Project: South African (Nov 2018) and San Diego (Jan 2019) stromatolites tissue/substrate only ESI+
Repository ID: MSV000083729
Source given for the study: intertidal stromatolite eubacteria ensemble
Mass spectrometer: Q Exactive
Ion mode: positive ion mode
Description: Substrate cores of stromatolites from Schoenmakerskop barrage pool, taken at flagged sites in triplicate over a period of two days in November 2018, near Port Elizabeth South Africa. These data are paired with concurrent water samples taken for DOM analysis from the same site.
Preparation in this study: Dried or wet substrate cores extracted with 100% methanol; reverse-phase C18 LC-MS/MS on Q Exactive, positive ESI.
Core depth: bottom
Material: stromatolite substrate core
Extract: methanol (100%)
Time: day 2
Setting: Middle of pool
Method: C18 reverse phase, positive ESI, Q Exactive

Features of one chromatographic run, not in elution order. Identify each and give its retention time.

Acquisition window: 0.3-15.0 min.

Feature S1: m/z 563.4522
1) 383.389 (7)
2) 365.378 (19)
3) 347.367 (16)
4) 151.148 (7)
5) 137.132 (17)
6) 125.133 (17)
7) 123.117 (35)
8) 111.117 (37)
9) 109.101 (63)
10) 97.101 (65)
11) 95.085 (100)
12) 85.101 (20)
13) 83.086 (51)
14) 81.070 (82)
Ion C31H63O8+, likely [M+H]+ of C31H62O8; structure open. Estimated probability 0.96. It comes off at 7.95 min.
Possible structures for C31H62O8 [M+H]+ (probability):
- 0.12 CC(O)CCCCCCCCCCCCCCCCCCCCC(O)CCOC1OC(CO)C(O)C(O)C1O (in silico)
- 0.88 none of these
Peak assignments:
- 383.389 C25H51O2+
- 365.378 C25H49O+
- 151.148 C11H19+
- 137.132 C10H17+
- 125.133 C9H17+
- 123.117 C9H15+
- 111.117 C8H15+
- 109.101 C8H13+
- 97.101 C7H13+
- 95.085 C7H11+
- 85.101 C6H13+
- 83.086 C6H11+
- 81.070 C6H9+

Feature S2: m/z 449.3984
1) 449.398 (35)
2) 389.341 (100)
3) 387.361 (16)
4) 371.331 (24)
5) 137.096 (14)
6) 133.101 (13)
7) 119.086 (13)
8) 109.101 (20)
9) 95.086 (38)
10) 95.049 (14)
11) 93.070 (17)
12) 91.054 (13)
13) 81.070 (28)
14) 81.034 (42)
Tentative composition C29H53O3+. Estimated probability 0.89. It comes off at 7.94 min.
Peak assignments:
- 449.398 C29H53O3+ precursor
- 389.341 C26H45O2+ (C3H8O lost)
- 387.361 C27H47O+ (C2H6O2 lost)
- 371.331 C26H43O+ (C3H10O2 lost)
- 137.096 C9H13O+
- 133.101 C10H13+
- 119.086 C9H11+
- 109.101 C8H13+
- 95.086 C7H11+
- 95.049 C6H7O+
- 93.070 C7H9+
- 91.054 C7H7+
- 81.070 C6H9+
- 81.034 C5H5O+

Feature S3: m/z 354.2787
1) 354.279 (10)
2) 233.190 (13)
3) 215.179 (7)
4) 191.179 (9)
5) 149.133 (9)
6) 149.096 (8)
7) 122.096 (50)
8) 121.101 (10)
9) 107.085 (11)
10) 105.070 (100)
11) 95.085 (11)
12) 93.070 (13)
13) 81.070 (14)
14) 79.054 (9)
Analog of FA 20:4 amide of phenethylamine; mass difference -54.0470, -C4H6. Ion C24H36NO+, neutral C24H35NO. It comes off at 6.65 min.
Peak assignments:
- 354.279 C24H36NO+ precursor
- 233.190 C16H25O+
- 215.179 C16H23+
- 191.179 C14H23+
- 149.133 C11H17+
- 149.096 C10H13O+
- 122.096 C8H12N+
- 121.101 C9H13+
- 107.085 C8H11+
- 105.070 C8H9+
- 95.085 C7H11+
- 93.070 C7H9+
- 81.070 C6H9+
- 79.054 C6H7+

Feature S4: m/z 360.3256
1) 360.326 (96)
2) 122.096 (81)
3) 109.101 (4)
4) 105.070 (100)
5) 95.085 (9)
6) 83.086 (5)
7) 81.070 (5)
Ion C24H42NO+, likely [M+H]+ of C24H41NO; structure open. Estimated probability 0.99. It comes off at 7.92 min.
Possible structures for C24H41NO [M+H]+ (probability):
- 0.30 C16 0 N-Acyl 2-phenylethylamine, CCCCCCCCCCCCCCCC(=O)NCCc1ccccc1
- 0.70 none of these
Peak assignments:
- 360.326 C24H42NO+ precursor
- 122.096 C8H12N+
- 109.101 C8H13+
- 105.070 C8H9+
- 95.085 C7H11+
- 83.086 C6H11+
- 81.070 C6H9+

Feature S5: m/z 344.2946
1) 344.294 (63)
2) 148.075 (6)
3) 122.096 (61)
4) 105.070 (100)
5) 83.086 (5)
Ion C23H38NO+, likely [M+H]+ of C23H37NO; structure open. Estimated probability 0.73. It comes off at 7.08 min.
Peak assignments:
- 344.294 C23H38NO+ precursor
- 148.075 C9H10NO+
- 122.096 C8H12N+
- 105.070 C8H9+
- 83.086 C6H11+

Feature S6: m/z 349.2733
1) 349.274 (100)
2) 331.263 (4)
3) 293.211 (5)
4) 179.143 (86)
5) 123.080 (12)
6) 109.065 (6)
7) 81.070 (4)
Composition C22H37O3+; not identified further. Estimated probability 1.00. It comes off at 7.07 min.
Peak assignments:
- 349.274 C22H37O3+ precursor
- 331.263 C22H35O2+ (H2O lost)
- 293.211 C18H29O3+ (C4H8 lost)
- 179.143 C12H19O+
- 123.080 C8H11O+
- 109.065 C7H9O+
- 81.070 C6H9+

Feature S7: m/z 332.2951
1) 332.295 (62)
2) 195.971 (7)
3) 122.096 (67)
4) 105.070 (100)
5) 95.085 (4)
Ion C22H38NO+, likely [M+H]+ of C22H37NO; structure open. Class: Fatty Acyls. Estimated probability 0.99. It comes off at 7.32 min.
Possible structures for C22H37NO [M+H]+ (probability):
- 0.30 phenylethylamide 331, CCCCCCCCCCCCCC(=O)NCCc1ccccc1
- 0.70 none of these
Peak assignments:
- 332.295 C22H38NO+ precursor
- 122.096 C8H12N+
- 105.070 C8H9+
- 95.085 C7H11+

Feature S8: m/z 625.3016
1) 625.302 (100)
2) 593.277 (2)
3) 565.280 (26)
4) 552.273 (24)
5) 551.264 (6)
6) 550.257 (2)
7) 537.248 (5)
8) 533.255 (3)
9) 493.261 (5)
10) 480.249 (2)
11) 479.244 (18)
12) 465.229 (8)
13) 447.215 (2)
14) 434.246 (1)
Ion C36H41N4O6+, likely [M+H]+ of C36H40N4O6; structure open. Class: Tetrapyrroles and derivatives. Estimated probability 0.91. It comes off at 6.62 min.
Possible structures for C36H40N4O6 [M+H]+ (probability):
- 0.10 COC(=O)CCC1=C(C)c2cc3[nH]c(cc3C)cc3[nH]c(cc4nc(cc1n2)C(CCC(=O)OC)=C4C)c(CCC(=O)OC)c3C
- 0.03 COC(=O)CCC1=C(C)c2cc3[nH]c(cc4[nH]c(cc5nc(cc1n2)C(CCC(=O)OC)=C5C)c(=C(C)O)c4C)c(=C(C)O)c3C
- 0.87 none of these
Peak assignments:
- 625.302 C36H41N4O6+ precursor
- 593.277 C35H37N4O5+ (CH4O lost)
- 565.280 C34H37N4O4+ (C2H4O2 lost)
- 551.264 C33H35N4O4+ (C3H6O2 lost)
- 537.248 C32H33N4O4+ (C4H8O2 lost)
- 533.255 C33H33N4O3+ (C3H8O3 lost)
- 479.244 C30H31N4O2+
- 465.229 C29H29N4O2+

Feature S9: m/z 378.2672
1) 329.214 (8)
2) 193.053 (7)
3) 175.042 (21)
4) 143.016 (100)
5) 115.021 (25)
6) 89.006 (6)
Composition C19H40NO4S+; not identified further. Class: Carboxylic acids and derivatives. Estimated probability 0.97. It comes off at 7.87 min.
Peak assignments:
- 329.214 C18H33O3S+ (CH7NO lost)
- 193.053 C7H13O4S+
- 175.042 C7H11O3S+
- 143.016 C6H7O2S+
- 115.021 C5H7OS+
- 89.006 C3H5OS+

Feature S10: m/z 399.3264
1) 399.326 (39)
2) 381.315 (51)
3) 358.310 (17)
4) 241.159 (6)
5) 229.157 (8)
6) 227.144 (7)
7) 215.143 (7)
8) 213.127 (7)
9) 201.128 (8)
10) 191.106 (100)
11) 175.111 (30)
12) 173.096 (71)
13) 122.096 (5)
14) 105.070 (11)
Ion C27H43O2+, likely [M+H]+ of C27H42O2; structure open. Class: Steroids and steroid derivatives. Estimated probability 0.90. It comes off at 7.61 min.
Possible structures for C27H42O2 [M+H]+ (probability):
- 0.44 CC(C)CCCC(C)C1CCC2C3=C(CCC21C)C1(C)CCC(O)CC1=CC3=O
- 0.06 CC1=C(C=CC2=CCCC3(C)C2CCC3C(C)CCCC(C)C)CC(O)CC1=O
- 0.50 none of these
Peak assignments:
- 399.326 C27H43O2+ precursor
- 381.315 C27H41O+ (H2O lost)
- 241.159 C17H21O+
- 227.144 C16H19O+
- 215.143 C15H19O+
- 213.127 C15H17O+
- 201.128 C14H17O+
- 191.106 C12H15O2+
- 175.111 C12H15O+
- 173.096 C12H13O+
- 105.070 C8H9+

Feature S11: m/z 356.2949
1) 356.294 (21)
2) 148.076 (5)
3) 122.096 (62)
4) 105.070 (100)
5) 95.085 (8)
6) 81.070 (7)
Ion C24H38NO+, likely [M+H]+ of C24H37NO; structure open. Class: Fatty Acyls. Estimated probability 0.95. It comes off at 6.90 min.
Peak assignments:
- 356.294 C24H38NO+ precursor
- 148.076 C9H10NO+
- 122.096 C8H12N+
- 105.070 C8H9+
- 95.085 C7H11+
- 81.070 C6H9+

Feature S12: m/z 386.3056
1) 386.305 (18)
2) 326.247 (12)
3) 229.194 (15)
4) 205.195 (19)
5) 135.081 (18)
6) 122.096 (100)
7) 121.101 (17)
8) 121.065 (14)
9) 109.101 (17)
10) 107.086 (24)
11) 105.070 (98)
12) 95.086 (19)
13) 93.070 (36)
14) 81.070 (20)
Ion C25H40NO2+, likely [M+H]+ of C25H39NO2; structure open. Estimated probability 0.76. It comes off at 6.90 min.
Peak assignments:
- 386.305 C25H40NO2+ precursor
- 326.247 C22H32NO+ (C3H8O lost)
- 229.194 C17H25+
- 205.195 C15H25+
- 135.081 C9H11O+
- 122.096 C8H12N+
- 121.101 C9H13+
- 121.065 C8H9O+
- 109.101 C8H13+
- 107.086 C8H11+
- 105.070 C8H9+
- 95.086 C7H11+
- 93.070 C7H9+
- 81.070 C6H9+

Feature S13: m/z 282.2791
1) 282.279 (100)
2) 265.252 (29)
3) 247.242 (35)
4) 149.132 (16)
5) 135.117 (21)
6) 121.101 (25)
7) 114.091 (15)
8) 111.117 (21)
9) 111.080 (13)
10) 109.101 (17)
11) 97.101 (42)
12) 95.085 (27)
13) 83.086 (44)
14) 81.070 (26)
FA 18:1 amide, C18H35NO, [M+H]+ (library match). (fatty acid amide). It comes off at 6.79 min.
Peak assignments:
- 282.279 C18H36NO+ precursor
- 265.252 C18H33O+ (NH3 lost)
- 247.242 C18H31+ (H2O + NH3 lost)
- 149.132 C11H17+
- 135.117 C10H15+
- 121.101 C9H13+
- 114.091 C6H12NO+
- 111.117 C8H15+
- 111.080 C7H11O+
- 109.101 C8H13+
- 97.101 C7H13+
- 95.085 C7H11+
- 83.086 C6H11+
- 81.070 C6H9+

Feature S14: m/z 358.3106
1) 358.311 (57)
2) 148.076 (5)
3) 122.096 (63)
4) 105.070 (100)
Composition C24H40NO+; not identified further. Estimated probability 1.00. It comes off at 7.60 min.
Peak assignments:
- 358.311 C24H40NO+ precursor
- 148.076 C9H10NO+
- 122.096 C8H12N+
- 105.070 C8H9+

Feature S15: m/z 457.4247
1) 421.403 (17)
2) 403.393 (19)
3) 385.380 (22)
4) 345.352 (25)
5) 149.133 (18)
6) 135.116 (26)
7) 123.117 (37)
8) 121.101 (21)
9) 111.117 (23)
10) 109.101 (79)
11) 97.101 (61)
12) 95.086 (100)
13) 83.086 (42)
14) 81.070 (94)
Ion C28H57O4+, likely [M+H]+ of C28H56O4; structure open. Estimated probability 0.91. It comes off at 7.47 min.
Possible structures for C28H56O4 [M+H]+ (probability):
- 0.17 2-[1,2,2-tris(2-hydroxyethyl)cycloicosyl]ethanol, OCCC1(CCO)CCCCCCCCCCCCCCCCCCC1(CCO)CCO
- 0.04 [1,2,2-tris(hydroxymethyl)cyclotetracosyl]methanol, OCC1(CO)CCCCCCCCCCCCCCCCCCCCCCC1(CO)CO
- 0.79 none of these
Peak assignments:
- 421.403 C28H53O2+ (2 H2O lost)
- 403.393 C28H51O+ (3 H2O lost)
- 345.352 C25H45+
- 149.133 C11H17+
- 135.116 C10H15+
- 123.117 C9H15+
- 121.101 C9H13+
- 111.117 C8H15+
- 109.101 C8H13+
- 97.101 C7H13+
- 95.086 C7H11+
- 83.086 C6H11+
- 81.070 C6H9+

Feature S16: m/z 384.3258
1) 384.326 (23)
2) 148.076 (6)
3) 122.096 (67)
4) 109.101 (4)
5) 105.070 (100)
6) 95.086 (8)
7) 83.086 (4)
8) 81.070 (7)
Ion C26H42NO+, likely [M+H]+ of C26H41NO; structure open. Class: Fatty Acyls. Estimated probability 0.75. It comes off at 7.88 min.
Peak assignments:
- 384.326 C26H42NO+ precursor
- 148.076 C9H10NO+
- 122.096 C8H12N+
- 109.101 C8H13+
- 105.070 C8H9+
- 95.086 C7H11+
- 83.086 C6H11+
- 81.070 C6H9+

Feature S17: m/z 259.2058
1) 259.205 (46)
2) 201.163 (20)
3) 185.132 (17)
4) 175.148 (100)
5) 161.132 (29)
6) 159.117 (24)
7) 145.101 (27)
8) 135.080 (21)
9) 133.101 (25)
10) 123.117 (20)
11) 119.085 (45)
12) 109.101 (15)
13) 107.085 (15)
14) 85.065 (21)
Composition C18H27O+; not identified further. Class: Prenol lipids. Estimated probability 1.00. It comes off at 6.48 min.
Peak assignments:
- 259.205 C18H27O+ precursor
- 201.163 C15H21+ (C3H6O lost)
- 185.132 C14H17+ (C4H10O lost)
- 175.148 C13H19+ (C5H8O lost)
- 161.132 C12H17+ (C6H10O lost)
- 159.117 C12H15+
- 145.101 C11H13+
- 135.080 C9H11O+
- 133.101 C10H13+
- 123.117 C9H15+
- 119.085 C9H11+
- 109.101 C8H13+
- 107.085 C8H11+
- 85.065 C5H9O+

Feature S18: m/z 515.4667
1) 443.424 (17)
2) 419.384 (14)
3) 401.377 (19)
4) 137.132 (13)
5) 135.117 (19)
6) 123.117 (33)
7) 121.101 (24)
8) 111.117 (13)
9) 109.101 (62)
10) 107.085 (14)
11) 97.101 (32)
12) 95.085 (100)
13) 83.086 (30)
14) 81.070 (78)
Ion C31H63O5+, likely [M+H]+ of C31H62O5; structure open. Estimated probability 0.97. It comes off at 7.97 min.
Possible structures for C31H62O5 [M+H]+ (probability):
- 0.07 2-[2,2,3,3-tetrakis(2-hydroxyethyl)cyclohenicosyl]ethanol, OCCC1CCCCCCCCCCCCCCCCCCC(CCO)(CCO)C1(CCO)CCO
- 0.06 [2,2,3,3-tetrakis(hydroxymethyl)cyclohexacosyl]methanol, OCC1CCCCCCCCCCCCCCCCCCCCCCCC(CO)(CO)C1(CO)CO
- 0.87 none of these
Peak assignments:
- 443.424 C31H55O+ (H8O4 lost)
- 401.377 C28H49O+
- 137.132 C10H17+
- 135.117 C10H15+
- 123.117 C9H15+
- 121.101 C9H13+
- 111.117 C8H15+
- 109.101 C8H13+
- 107.085 C8H11+
- 97.101 C7H13+
- 95.085 C7H11+
- 83.086 C6H11+
- 81.070 C6H9+

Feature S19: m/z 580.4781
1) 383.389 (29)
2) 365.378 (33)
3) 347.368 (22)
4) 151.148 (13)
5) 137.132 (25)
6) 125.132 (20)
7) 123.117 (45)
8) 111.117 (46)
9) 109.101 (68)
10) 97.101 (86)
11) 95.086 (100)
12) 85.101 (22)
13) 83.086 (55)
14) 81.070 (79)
Ion C31H66NO8+, likely [M+NH4]+ of C31H62O8; structure open. Estimated probability 0.95. It comes off at 7.94 min.
Possible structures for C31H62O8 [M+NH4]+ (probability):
- 0.12 CC(O)CCCCCCCCCCCCCCCCCCCCC(O)CCOC1OC(CO)C(O)C(O)C1O (in silico)
- 0.88 none of these
Peak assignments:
- 383.389 C25H51O2+
- 151.148 C11H19+
- 137.132 C10H17+
- 125.132 C9H17+
- 123.117 C9H15+
- 111.117 C8H15+
- 109.101 C8H13+
- 97.101 C7H13+
- 95.086 C7H11+
- 85.101 C6H13+
- 83.086 C6H11+
- 81.070 C6H9+

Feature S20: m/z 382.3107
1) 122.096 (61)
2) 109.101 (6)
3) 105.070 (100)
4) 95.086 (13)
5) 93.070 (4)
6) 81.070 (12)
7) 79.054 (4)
Ion C26H40NO+, likely [M+H]+ of C26H39NO; structure open. Class: Fatty Acyls. Estimated probability 0.96. It comes off at 7.22 min.
Peak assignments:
- 122.096 C8H12N+
- 109.101 C8H13+
- 105.070 C8H9+
- 95.086 C7H11+
- 93.070 C7H9+
- 81.070 C6H9+
- 79.054 C6H7+

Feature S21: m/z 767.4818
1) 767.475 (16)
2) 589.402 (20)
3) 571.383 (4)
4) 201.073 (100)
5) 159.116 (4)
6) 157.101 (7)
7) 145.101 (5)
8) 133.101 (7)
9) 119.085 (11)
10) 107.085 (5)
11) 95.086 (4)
Ion C47H68NaO7+, likely [M+Na]+ of C47H68O7; structure open. Estimated probability 0.91. It comes off at 7.56 min.
Peak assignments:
- 589.402 C40H54NaO2+
- 201.073 C7H14NaO5+
- 159.116 C12H15+
- 157.101 C12H13+
- 145.101 C11H13+
- 133.101 C10H13+
- 119.085 C9H11+
- 107.085 C8H11+
- 95.086 C7H11+

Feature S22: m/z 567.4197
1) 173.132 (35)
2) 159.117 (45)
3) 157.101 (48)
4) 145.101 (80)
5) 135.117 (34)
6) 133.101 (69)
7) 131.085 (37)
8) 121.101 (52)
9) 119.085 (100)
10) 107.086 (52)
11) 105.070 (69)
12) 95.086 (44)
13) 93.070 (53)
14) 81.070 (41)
Composition C40H55O2+; not identified further. Class: Prenol lipids. Estimated probability 1.00. It comes off at 6.90 min.
Peak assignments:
- 173.132 C13H17+
- 159.117 C12H15+
- 157.101 C12H13+
- 145.101 C11H13+
- 135.117 C10H15+
- 133.101 C10H13+
- 131.085 C10H11+
- 121.101 C9H13+
- 119.085 C9H11+
- 107.086 C8H11+
- 105.070 C8H9+
- 95.086 C7H11+
- 93.070 C7H9+
- 81.070 C6H9+

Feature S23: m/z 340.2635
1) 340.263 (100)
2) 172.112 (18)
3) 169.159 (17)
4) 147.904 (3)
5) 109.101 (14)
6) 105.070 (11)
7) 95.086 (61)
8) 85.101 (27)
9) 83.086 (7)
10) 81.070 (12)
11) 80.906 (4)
Tentative composition C23H34NO+. Estimated probability 0.85. It comes off at 7.28 min.
Possible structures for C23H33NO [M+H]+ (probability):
- 0.09 CC12CCC(O)CC1CCC1C2CCC23CCC=C(C#N)C2CCC13
- 0.04 CC1CCC2C3CCC4C(C)(C)C(=O)C(C#N)=CC4(C)C3CCC12C
- 0.87 none of these
Peak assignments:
- 340.263 C23H34NO+ precursor
- 172.112 C12H14N+
- 169.159 C11H21O+
- 109.101 C8H13+
- 105.070 C8H9+
- 95.086 C7H11+
- 85.101 C6H13+
- 83.086 C6H11+
- 81.070 C6H9+

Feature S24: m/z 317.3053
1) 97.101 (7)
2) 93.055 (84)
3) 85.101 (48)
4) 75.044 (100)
[M+H]+ of MG O-16:0, C19H40O3. Estimated probability 0.95. It comes off at 7.36 min.
Peak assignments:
- 97.101 C7H13+
- 93.055 C3H9O3+
- 85.101 C6H13+
- 75.044 C3H7O2+

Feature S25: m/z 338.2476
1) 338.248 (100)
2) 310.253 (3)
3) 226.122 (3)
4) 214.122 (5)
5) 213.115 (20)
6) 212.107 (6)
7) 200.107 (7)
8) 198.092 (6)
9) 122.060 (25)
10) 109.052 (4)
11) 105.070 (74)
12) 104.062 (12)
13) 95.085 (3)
Composition C23H32NO+; not identified further. Estimated probability 0.99. It comes off at 7.08 min.
Peak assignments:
- 338.248 C23H32NO+ precursor
- 310.253 C22H32N+ (CO lost)
- 226.122 C15H16NO+
- 214.122 C14H16NO+
- 213.115 C14H15NO+•
- 212.107 C14H14NO+
- 200.107 C13H14NO+
- 198.092 C13H12NO+
- 122.060 C7H8NO+
- 105.070 C8H9+
- 104.062 C8H8+•
- 95.085 C7H11+

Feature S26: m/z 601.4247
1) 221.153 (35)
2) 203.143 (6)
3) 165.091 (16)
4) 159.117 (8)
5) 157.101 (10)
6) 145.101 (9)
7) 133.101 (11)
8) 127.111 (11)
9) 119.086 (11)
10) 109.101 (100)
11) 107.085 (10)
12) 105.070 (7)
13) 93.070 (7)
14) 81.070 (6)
Composition C40H57O4+; not identified further. Estimated probability 1.00. It comes off at 8.04 min.
Peak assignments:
- 221.153 C14H21O2+
- 203.143 C14H19O+
- 165.091 C10H13O2+
- 159.117 C12H15+
- 157.101 C12H13+
- 145.101 C11H13+
- 133.101 C10H13+
- 127.111 C8H15O+
- 119.086 C9H11+
- 109.101 C8H13+
- 107.085 C8H11+
- 105.070 C8H9+
- 93.070 C7H9+
- 81.070 C6H9+

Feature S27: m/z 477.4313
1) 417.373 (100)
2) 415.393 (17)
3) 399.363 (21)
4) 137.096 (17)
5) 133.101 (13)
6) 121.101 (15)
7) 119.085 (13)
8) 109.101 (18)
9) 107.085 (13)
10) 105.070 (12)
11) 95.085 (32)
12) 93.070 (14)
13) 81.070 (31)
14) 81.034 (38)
Ion C31H57O3+, likely [M+H]+ of C31H56O3; structure open. Estimated probability 0.77. It comes off at 7.67 min.
Peak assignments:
- 417.373 C28H49O2+ (C3H8O lost)
- 415.393 C29H51O+ (C2H6O2 lost)
- 399.363 C28H47O+ (C3H10O2 lost)
- 137.096 C9H13O+
- 133.101 C10H13+
- 121.101 C9H13+
- 119.085 C9H11+
- 109.101 C8H13+
- 107.085 C8H11+
- 105.070 C8H9+
- 95.085 C7H11+
- 93.070 C7H9+
- 81.070 C6H9+
- 81.034 C5H5O+

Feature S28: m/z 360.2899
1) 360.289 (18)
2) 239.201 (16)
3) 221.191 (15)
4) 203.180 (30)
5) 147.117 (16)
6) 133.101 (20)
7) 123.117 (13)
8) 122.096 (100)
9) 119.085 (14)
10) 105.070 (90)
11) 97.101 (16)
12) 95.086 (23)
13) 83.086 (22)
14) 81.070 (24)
Composition C23H38NO2+; not identified further. Estimated probability 0.99. It comes off at 6.51 min.
Peak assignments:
- 360.289 C23H38NO2+ precursor
- 239.201 C15H27O2+
- 203.180 C15H23+
- 147.117 C11H15+
- 133.101 C10H13+
- 123.117 C9H15+
- 122.096 C8H12N+
- 119.085 C9H11+
- 105.070 C8H9+
- 97.101 C7H13+
- 95.086 C7H11+
- 83.086 C6H11+
- 81.070 C6H9+

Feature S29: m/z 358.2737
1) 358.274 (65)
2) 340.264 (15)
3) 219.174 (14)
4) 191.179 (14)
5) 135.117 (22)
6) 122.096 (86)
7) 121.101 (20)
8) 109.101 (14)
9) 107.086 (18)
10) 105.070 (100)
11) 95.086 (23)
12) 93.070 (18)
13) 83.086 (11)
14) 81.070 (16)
Level 3: related to FA 16:2 amide of phenethylamine, with +O -CH2 (+1.9793 Da). So [M+H]+ of C23H35NO2. The formula is firmer than the structure. It comes off at 6.67 min.
Peak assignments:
- 358.274 C23H36NO2+ precursor
- 219.174 C15H23O+
- 135.117 C10H15+
- 122.096 C8H12N+
- 121.101 C9H13+
- 109.101 C8H13+
- 107.086 C8H11+
- 105.070 C8H9+
- 95.086 C7H11+
- 93.070 C7H9+
- 83.086 C6H11+
- 81.070 C6H9+
